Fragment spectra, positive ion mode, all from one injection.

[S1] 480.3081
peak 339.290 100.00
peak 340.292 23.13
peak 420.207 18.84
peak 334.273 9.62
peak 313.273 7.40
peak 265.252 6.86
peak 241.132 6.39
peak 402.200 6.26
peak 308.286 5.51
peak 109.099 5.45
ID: Level 3: LPE 18:1 | C23H46NO7P | [M+H]+. RT = 7.0 min.
Assigned peaks: m/z 265.252 C18H33O+ | m/z 313.273 C19H37O3+ (loss of C4H10NO4P) | m/z 334.273 C21H36NO2+ (loss of C2H11O5P) | m/z 339.290 C21H39O3+ (loss of C2H8NO4P)

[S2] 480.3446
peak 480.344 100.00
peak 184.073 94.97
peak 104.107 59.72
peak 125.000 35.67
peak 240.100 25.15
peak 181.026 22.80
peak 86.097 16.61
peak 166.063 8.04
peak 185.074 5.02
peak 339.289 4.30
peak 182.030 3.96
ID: Ion C24H51NO6P+, likely [M+H]+ of C24H50NO6P; structure open. Likely class: Glycerophospholipids. Confidence 0.99. RT = 7.2 min.
Assigned peaks: m/z 86.097 C5H12N+ | m/z 104.107 C5H14NO+ | m/z 125.000 C2H6O4P+ | m/z 166.063 C5H13NO3P+ | m/z 181.026 C5H10O5P+ | m/z 184.073 C5H15NO4P+ | m/z 240.100 C8H19NO5P+ | m/z 339.289 C21H39O3+ (loss of C3H12NO3P) | m/z 480.344 C24H51NO6P+ precursor

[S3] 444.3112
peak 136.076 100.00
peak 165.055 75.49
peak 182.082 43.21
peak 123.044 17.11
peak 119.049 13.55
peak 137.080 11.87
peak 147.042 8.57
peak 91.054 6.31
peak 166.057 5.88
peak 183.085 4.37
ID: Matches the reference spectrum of FA 18:2 amide of tyrosine: C27H41NO4, ion [M+H]+. RT = 7.8 min.
Assigned peaks: m/z 91.054 C7H7+ | m/z 119.049 C8H7O+ | m/z 123.044 C7H7O2+ | m/z 136.076 C8H10NO+ | m/z 165.055 C9H9O3+ | m/z 182.082 C9H12NO3+

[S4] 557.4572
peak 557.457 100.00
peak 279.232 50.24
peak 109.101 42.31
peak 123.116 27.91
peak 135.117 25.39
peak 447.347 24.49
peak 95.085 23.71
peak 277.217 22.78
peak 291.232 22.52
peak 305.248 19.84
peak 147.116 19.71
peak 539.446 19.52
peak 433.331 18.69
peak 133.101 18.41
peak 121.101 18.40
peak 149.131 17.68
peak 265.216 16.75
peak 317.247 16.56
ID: Ion formula probably C36H61O4+. Confidence 0.87. RT = 8.2 min.
Assigned peaks: m/z 95.085 C7H11+ | m/z 109.101 C8H13+ | m/z 121.101 C9H13+ | m/z 123.116 C9H15+ | m/z 133.101 C10H13+ | m/z 135.117 C10H15+ | m/z 147.116 C11H15+ | m/z 149.131 C11H17+ | m/z 265.216 C17H29O2+ | m/z 277.217 C18H29O2+ | m/z 279.232 C18H31O2+ | m/z 291.232 C19H31O2+ | m/z 305.248 C20H33O2+ | m/z 317.247 C21H33O2+ | m/z 433.331 C27H45O4+ (loss of C9H16) | m/z 447.347 C28H47O4+ (loss of C8H14) | m/z 539.446 C36H59O3+ (loss of H2O) | m/z 557.457 C36H61O4+ precursor

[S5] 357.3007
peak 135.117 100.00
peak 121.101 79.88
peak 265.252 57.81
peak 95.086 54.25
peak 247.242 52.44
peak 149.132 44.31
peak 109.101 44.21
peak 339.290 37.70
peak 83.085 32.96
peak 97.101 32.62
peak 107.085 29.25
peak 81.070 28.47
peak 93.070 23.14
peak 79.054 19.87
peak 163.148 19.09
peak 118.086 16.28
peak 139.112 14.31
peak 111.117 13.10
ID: MG 18:1, C21H40O4, [M+H]+ (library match). RT = 8.6 min.
Assigned peaks: m/z 81.070 C6H9+ | m/z 83.085 C6H11+ | m/z 93.070 C7H9+ | m/z 95.086 C7H11+ | m/z 97.101 C7H13+ | m/z 107.085 C8H11+ | m/z 109.101 C8H13+ | m/z 111.117 C8H15+ | m/z 121.101 C9H13+ | m/z 135.117 C10H15+ | m/z 139.112 C9H15O+ | m/z 149.132 C11H17+ | m/z 163.148 C12H19+ (loss of C9H22O4) | m/z 247.242 C18H31+ (loss of C3H10O4) | m/z 265.252 C18H33O+ (loss of C3H8O3) | m/z 339.290 C21H39O3+ (loss of H2O)

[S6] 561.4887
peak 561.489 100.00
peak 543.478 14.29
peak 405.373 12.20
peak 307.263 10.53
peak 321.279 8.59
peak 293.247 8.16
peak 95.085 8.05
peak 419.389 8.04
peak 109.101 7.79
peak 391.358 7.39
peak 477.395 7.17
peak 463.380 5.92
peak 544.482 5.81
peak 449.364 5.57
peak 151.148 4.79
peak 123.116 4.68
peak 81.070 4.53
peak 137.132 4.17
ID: Composition C36H65O4+; not identified further. Confidence 0.99. RT = 8.6 min.
Assigned peaks: m/z 81.070 C6H9+ | m/z 95.085 C7H11+ | m/z 109.101 C8H13+ | m/z 123.116 C9H15+ | m/z 137.132 C10H17+ | m/z 151.148 C11H19+ | m/z 293.247 C19H33O2+ | m/z 307.263 C20H35O2+ | m/z 321.279 C21H37O2+ | m/z 391.358 C26H47O2+ (loss of C10H18O2) | m/z 405.373 C27H49O2+ (loss of C9H16O2) | m/z 419.389 C28H51O2+ (loss of C8H14O2) | m/z 449.364 C28H49O4+ (loss of C8H16) | m/z 477.395 C30H53O4+ (loss of C6H12) | m/z 543.478 C36H63O3+ (loss of H2O) | m/z 561.489 C36H65O4+ precursor

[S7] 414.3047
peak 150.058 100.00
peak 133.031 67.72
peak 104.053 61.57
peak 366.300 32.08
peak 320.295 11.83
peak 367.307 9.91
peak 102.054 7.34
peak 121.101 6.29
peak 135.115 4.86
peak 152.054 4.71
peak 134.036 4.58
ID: C23H43NO3S, seen as [M+H]+: FA 18:1 amide of methionine. RT = 8.7 min.
Assigned peaks: m/z 102.054 C4H8NO2+ | m/z 104.053 C4H10NS+ | m/z 121.101 C9H13+ | m/z 133.031 C5H9O2S+ | m/z 150.058 C5H12NO2S+ | m/z 320.295 C21H38NO+ (loss of C2H6O2S) | m/z 366.300 C22H40NO3+ (loss of CH4S)

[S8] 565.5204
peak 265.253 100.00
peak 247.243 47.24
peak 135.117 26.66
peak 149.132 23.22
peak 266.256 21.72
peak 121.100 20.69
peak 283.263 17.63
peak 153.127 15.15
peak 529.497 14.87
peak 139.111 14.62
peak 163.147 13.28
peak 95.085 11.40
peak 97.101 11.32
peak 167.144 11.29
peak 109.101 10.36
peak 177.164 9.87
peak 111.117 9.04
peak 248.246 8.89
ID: Composition C36H69O4+; not identified further. Confidence 1.00. RT = 9.0 min.
Assigned peaks: m/z 95.085 C7H11+ | m/z 97.101 C7H13+ | m/z 109.101 C8H13+ | m/z 111.117 C8H15+ | m/z 121.100 C9H13+ | m/z 135.117 C10H15+ | m/z 139.111 C9H15O+ | m/z 149.132 C11H17+ | m/z 153.127 C10H17O+ | m/z 163.147 C12H19+ | m/z 167.144 C11H19O+ | m/z 177.164 C13H21+ | m/z 247.243 C18H31+ | m/z 265.253 C18H33O+ | m/z 283.263 C18H35O2+ | m/z 529.497 C36H65O2+ (loss of 2 H2O)

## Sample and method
Source given for the study: food metagenome
MS platform: maXis
Preparation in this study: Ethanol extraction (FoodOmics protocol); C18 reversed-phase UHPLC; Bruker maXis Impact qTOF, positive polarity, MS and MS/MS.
Run details: extract: ethanol; method: C18 reversed-phase UHPLC, maXis Impact, positive mode; material: turkey
Dataset: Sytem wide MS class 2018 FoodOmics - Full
